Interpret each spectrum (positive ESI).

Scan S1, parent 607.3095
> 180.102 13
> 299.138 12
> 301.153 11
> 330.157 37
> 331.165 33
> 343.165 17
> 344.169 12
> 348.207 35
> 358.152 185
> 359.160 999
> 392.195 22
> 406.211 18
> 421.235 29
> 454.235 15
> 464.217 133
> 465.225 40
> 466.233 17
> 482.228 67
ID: Ion C33H43N4O7+, likely [M+H]+ of C33H42N4O7; structure open. Confidence 0.92. Eluted at 3.9 min.
Fragment ions: 358.152 C19H22N2O5+•; 359.160 C19H23N2O5+; 464.217 C26H30N3O5+; 482.228 C26H32N3O6+

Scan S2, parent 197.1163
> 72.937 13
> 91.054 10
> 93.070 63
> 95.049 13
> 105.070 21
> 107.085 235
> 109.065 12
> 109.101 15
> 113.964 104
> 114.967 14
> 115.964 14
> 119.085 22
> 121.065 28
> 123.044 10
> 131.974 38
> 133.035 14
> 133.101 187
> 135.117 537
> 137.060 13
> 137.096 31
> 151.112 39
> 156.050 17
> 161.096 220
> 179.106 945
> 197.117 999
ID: Loliolide, C11H16O3, [M+H]+, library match (level 2). SMILES CC1(C)CC(O)CC2(C)OC(=O)C=C12 Regioisomers cannot be ruled out by MS2. Eluted at 3.9 min.
Fragment ions: 91.054 C7H7+; 93.070 C7H9+; 95.049 C6H7O+; 105.070 C8H9+ (loss of C3H8O3); 107.085 C8H11+ (loss of C3H6O3); 109.065 C7H9O+ (loss of C4H8O2); 109.101 C8H13+ (loss of C3H4O3); 119.085 C9H11+ (loss of C2H6O3); 121.065 C8H9O+ (loss of C3H8O2); 123.044 C7H7O2+ (loss of C4H10O); 133.101 C10H13+ (loss of CH2O2 + H2O); 135.117 C10H15+ (loss of CH2O3); 137.060 C8H9O2+ (loss of C3H8O); 137.096 C9H13O+ (loss of C2H4O2); 151.112 C10H15O+ (loss of CH2O2); 161.096 C11H13O+ (loss of 2 H2O); 179.106 C11H15O2+ (loss of H2O); 197.117 C11H17O3+ (precursor)

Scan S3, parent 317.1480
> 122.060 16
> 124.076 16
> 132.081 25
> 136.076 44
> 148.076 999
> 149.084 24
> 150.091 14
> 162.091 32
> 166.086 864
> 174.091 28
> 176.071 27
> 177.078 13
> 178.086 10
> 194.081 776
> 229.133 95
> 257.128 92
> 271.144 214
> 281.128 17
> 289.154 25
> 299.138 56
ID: Composition C17H21N2O4+; not identified further. Confidence 0.99. Eluted at 4.0 min.
Fragment ions: 136.076 C8H10NO+; 148.076 C9H10NO+; 166.086 C9H12NO2+; 194.081 C10H12NO3+; 229.133 C14H17N2O+ (loss of C3H4O3); 257.128 C15H17N2O2+ (loss of C2H4O2); 271.144 C16H19N2O2+ (loss of CH2O2); 299.138 C17H19N2O3+ (loss of H2O)

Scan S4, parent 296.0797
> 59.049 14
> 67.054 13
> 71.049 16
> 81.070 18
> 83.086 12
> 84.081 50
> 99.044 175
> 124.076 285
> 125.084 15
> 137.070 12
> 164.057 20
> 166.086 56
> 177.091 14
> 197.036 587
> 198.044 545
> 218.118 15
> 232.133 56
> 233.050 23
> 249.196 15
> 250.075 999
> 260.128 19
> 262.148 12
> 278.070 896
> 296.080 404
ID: Ion C11H14N5O3S+; neutral C11H13N5O3S, RDBE 8; structure open. Eluted at 3.9 min.
Fragment ions: 84.081 C5H10N+; 99.044 C5H7O2+; 124.076 C7H10NO+; 166.086 C9H12NO2+; 197.036 C6H7N5OS+•; 198.044 C6H8N5OS+ (loss of C5H6O2); 250.075 C10H12N5OS+ (loss of CH2O2); 278.070 C11H12N5O2S+ (loss of H2O); 296.080 C11H14N5O3S+ (precursor)

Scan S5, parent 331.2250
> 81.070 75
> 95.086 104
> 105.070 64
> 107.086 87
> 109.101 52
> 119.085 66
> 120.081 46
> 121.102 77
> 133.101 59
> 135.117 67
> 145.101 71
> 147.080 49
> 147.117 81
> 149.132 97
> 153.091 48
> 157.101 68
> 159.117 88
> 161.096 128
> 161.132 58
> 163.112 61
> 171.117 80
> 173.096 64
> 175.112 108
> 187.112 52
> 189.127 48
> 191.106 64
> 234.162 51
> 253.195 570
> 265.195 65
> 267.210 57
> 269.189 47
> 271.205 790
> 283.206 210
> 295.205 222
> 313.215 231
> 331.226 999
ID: Composition C21H31O3+; not identified further. Confidence 1.00. Eluted at 3.8 min.
Fragment ions: 81.070 C6H9+; 95.086 C7H11+; 105.070 C8H9+; 107.086 C8H11+; 109.101 C8H13+; 119.085 C9H11+; 121.102 C9H13+; 133.101 C10H13+; 135.117 C10H15+; 145.101 C11H13+; 147.080 C10H11O+; 147.117 C11H15+; 149.132 C11H17+; 153.091 C9H13O2+; 157.101 C12H13+; 159.117 C12H15+; 161.096 C11H13O+; 161.132 C12H17+; 163.112 C11H15O+; 171.117 C13H15+; 173.096 C12H13O+; 175.112 C12H15O+; 187.112 C13H15O+; 189.127 C13H17O+; 191.106 C12H15O2+; 253.195 C19H25+ (loss of C2H6O3); 265.195 C20H25+ (loss of CH6O3); 267.210 C20H27+ (loss of CH2O2 + H2O); 269.189 C19H25O+ (loss of C2H6O2); 271.205 C19H27O+ (loss of C2H4O2); 283.206 C20H27O+ (loss of CH4O2); 295.205 C21H27O+ (loss of 2 H2O); 313.215 C21H29O2+ (loss of H2O); 331.226 C21H31O3+ (precursor)

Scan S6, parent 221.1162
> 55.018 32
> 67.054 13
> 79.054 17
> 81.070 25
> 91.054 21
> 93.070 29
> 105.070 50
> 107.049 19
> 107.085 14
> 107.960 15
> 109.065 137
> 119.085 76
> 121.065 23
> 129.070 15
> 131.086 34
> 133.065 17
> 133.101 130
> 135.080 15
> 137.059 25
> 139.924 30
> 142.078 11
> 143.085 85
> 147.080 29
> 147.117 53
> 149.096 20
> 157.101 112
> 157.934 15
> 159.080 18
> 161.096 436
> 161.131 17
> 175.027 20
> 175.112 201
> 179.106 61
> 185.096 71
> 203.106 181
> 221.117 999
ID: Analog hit: 8-Epi-Xanthatine | C=C1C(=O)OC2CC(C)C(C=CC(C)=O)=CCC12 | [M+H]+ | delta -26.0157 | -C2H2. So [M+H]+ of C13H16O3. Treat the relationship as a lead only. Eluted at 3.9 min.
Fragment ions: 67.054 C5H7+; 79.054 C6H7+; 91.054 C7H7+; 93.070 C7H9+; 105.070 C8H9+; 107.085 C8H11+; 109.065 C7H9O+; 119.085 C9H11+; 129.070 C10H9+ (loss of C3H8O3); 131.086 C10H11+ (loss of C3H6O3); 133.065 C9H9O+ (loss of C4H8O2); 133.101 C10H13+ (loss of C3H4O3); 143.085 C11H11+ (loss of C2H6O3); 149.096 C10H13O+ (loss of C3H4O2); 157.101 C12H13+ (loss of CH2O2 + H2O); 159.080 C11H11O+ (loss of C2H6O2); 161.096 C11H13O+ (loss of C2H4O2); 175.112 C12H15O+ (loss of CH2O2); 185.096 C13H13O+ (loss of 2 H2O); 203.106 C13H15O2+ (loss of H2O); 221.117 C13H17O3+ (precursor)

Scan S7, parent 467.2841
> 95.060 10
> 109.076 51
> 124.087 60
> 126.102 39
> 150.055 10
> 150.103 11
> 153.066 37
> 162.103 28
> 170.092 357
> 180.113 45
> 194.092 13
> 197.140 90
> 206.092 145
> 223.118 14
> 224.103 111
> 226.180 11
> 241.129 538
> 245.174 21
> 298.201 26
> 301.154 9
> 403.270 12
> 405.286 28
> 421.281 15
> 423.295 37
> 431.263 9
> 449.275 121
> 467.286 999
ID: Ion C23H39N4O6+, likely [M+H]+ of C23H38N4O6; structure open. Confidence 0.96. Eluted at 4.0 min.
Fragment ions: 109.076 C6H9N2+; 124.087 C6H10N3+; 126.102 C6H12N3+; 153.066 C7H9N2O2+; 162.103 C9H12N3+; 170.092 C7H12N3O2+; 180.113 C9H14N3O+; 197.140 C9H17N4O+; 206.092 C10H12N3O2+; 224.103 C10H14N3O3+; 241.129 C10H17N4O3+; 298.201 C16H28NO4+; 405.286 C22H37N4O3+ (loss of CH2O3); 449.275 C23H37N4O5+ (loss of H2O); 467.286 C23H39N4O6+ (precursor)
Possible structures for C23H38N4O6 [M+H]+ (probability): Cn1cncc1CC(NC(=O)CCNC(=O)CCCCCCCCCCCC(=O)O)C(=O)O (in silico) 22%; none of these 78%

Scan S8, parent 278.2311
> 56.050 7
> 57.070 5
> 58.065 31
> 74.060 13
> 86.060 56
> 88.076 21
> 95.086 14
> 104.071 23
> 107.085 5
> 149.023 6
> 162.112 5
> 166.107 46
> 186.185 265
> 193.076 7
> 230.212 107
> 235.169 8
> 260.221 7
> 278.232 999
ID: Composition C14H32NO4+; not identified further. Confidence 0.97. Eluted at 4.1 min.
Fragment ions: 58.065 C3H8N+; 74.060 C3H8NO+; 86.060 C4H8NO+; 88.076 C4H10NO+; 95.086 C7H11+; 104.071 C4H10NO2+; 166.107 C6H16NO4+; 186.185 C11H24NO+ (loss of C3H8O3); 230.212 C13H28NO2+ (loss of CH4O2); 278.232 C14H32NO4+ (precursor)

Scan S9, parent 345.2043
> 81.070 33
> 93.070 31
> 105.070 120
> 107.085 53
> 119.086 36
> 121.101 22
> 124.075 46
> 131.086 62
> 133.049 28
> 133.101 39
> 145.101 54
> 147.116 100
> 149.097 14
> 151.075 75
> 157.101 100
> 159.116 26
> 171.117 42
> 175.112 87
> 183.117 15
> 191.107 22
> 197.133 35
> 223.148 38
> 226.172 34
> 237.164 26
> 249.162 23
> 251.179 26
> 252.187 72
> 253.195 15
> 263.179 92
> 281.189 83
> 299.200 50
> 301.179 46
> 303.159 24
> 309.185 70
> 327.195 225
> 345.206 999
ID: Composition C21H29O4+; not identified further. Confidence 1.00. Eluted at 4.0 min.
Fragment ions: 81.070 C6H9+; 93.070 C7H9+; 105.070 C8H9+; 107.085 C8H11+; 119.086 C9H11+; 121.101 C9H13+; 131.086 C10H11+; 133.049 C5H9O4+; 133.101 C10H13+; 145.101 C11H13+; 147.116 C11H15+; 149.097 C10H13O+; 151.075 C9H11O2+; 157.101 C12H13+; 159.116 C12H15+; 171.117 C13H15+; 175.112 C12H15O+; 183.117 C14H15+; 191.107 C12H15O2+; 197.133 C15H17+; 223.148 C17H19+; 226.172 C17H22+•; 237.164 C18H21+; 251.179 C19H23+ (loss of C2H6O4); 252.187 C19H24+•; 253.195 C19H25+ (loss of C2H4O4); 263.179 C20H23+ (loss of CH6O4); 299.200 C20H27O2+ (loss of CH2O2); 301.179 C19H25O3+ (loss of C2H4O); 303.159 C18H23O4+ (loss of C3H6); 309.185 C21H25O2+ (loss of 2 H2O); 327.195 C21H27O3+ (loss of H2O); 345.206 C21H29O4+ (precursor)

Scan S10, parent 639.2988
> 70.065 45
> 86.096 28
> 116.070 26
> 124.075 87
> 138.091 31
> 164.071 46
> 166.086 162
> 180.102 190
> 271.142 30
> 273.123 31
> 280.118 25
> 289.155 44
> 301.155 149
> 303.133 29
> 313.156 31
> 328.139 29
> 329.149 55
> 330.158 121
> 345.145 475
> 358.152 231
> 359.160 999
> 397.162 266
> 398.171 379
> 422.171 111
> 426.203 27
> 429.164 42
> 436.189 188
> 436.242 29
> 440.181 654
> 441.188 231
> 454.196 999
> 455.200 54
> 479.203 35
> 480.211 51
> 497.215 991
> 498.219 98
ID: Ion C33H43N4O9+, likely [M+H]+ of C33H42N4O9; structure open. Confidence 0.93. Eluted at 4.0 min.
Fragment ions: 70.065 C4H8N+; 124.075 C7H10NO+; 164.071 C9H10NO2+; 166.086 C9H12NO2+; 180.102 C10H14NO2+; 289.155 C16H21N2O3+; 301.155 C17H21N2O3+; 329.149 C18H21N2O4+; 330.158 C18H22N2O4+•; 345.145 C18H21N2O5+; 358.152 C19H22N2O5+•; 359.160 C19H23N2O5+; 397.162 C21H23N3O5+•; 398.171 C21H24N3O5+; 422.171 C23H24N3O5+; 436.189 C26H28O6+•; 440.181 C23H26N3O6+; 441.188 C20H29N2O9+; 454.196 C24H28N3O6+; 480.211 C26H30N3O6+; 497.215 C26H31N3O7+•

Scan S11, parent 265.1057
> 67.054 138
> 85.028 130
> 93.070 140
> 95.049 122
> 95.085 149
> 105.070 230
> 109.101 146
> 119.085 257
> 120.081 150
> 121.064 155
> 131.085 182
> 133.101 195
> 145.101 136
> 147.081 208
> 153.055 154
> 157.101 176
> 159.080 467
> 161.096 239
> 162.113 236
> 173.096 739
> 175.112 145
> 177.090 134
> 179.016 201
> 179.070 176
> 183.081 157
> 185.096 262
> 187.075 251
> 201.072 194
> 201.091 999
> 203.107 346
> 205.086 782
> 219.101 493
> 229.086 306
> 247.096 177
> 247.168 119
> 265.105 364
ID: Ion C14H17O5+; neutral C14H16O5, RDBE 7; structure open. Eluted at 4.0 min.
Fragment ions: 67.054 C5H7+; 85.028 C4H5O2+; 93.070 C7H9+; 95.049 C6H7O+; 95.085 C7H11+; 105.070 C8H9+; 109.101 C8H13+; 119.085 C9H11+; 121.064 C8H9O+; 131.085 C10H11+; 133.101 C10H13+; 145.101 C11H13+; 147.081 C10H11O+; 153.055 C8H9O3+; 157.101 C12H13+; 159.080 C11H11O+; 161.096 C11H13O+; 173.096 C12H13O+ (loss of C2H4O4); 175.112 C12H15O+ (loss of C2H2O4); 177.090 C11H13O2+ (loss of C3H4O3); 179.070 C10H11O3+ (loss of C4H6O2); 183.081 C13H11O+ (loss of CH6O4); 185.096 C13H13O+ (loss of CH4O4); 187.075 C12H11O2+ (loss of C2H6O3); 201.091 C13H13O2+ (loss of CH2O2 + H2O); 203.107 C13H15O2+ (loss of CH2O3); 205.086 C12H13O3+ (loss of C2H4O2); 219.101 C13H15O3+ (loss of CH2O2); 229.086 C14H13O3+ (loss of 2 H2O); 247.096 C14H15O4+ (loss of H2O); 265.105 C14H17O5+ (precursor)

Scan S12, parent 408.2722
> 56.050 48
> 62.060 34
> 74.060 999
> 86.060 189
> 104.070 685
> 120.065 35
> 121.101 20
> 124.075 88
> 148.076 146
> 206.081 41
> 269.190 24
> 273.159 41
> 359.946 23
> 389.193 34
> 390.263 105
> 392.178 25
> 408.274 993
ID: Formula only (level 4): C23H37NO5, [M+H]+. Eluted at 4.0 min.
Fragment ions: 56.050 C3H6N+; 74.060 C3H8NO+; 86.060 C4H8NO+; 104.070 C4H10NO2+; 124.075 C7H10NO+; 148.076 C9H10NO+; 206.081 C11H12NO3+; 390.263 C23H36NO4+ (loss of H2O); 408.274 C23H38NO5+ (precursor)

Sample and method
Species: Panthera leo
MS platform: Q Exactive
Study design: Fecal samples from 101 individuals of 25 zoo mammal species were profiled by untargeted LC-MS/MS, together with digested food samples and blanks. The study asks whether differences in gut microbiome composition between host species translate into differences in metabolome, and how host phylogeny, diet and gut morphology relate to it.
Extract: 50% methanol
Method: LC-MS/MS, Q Exactive, DDA
Material: feces
Data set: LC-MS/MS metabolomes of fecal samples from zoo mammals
Keywords: Feces
Repository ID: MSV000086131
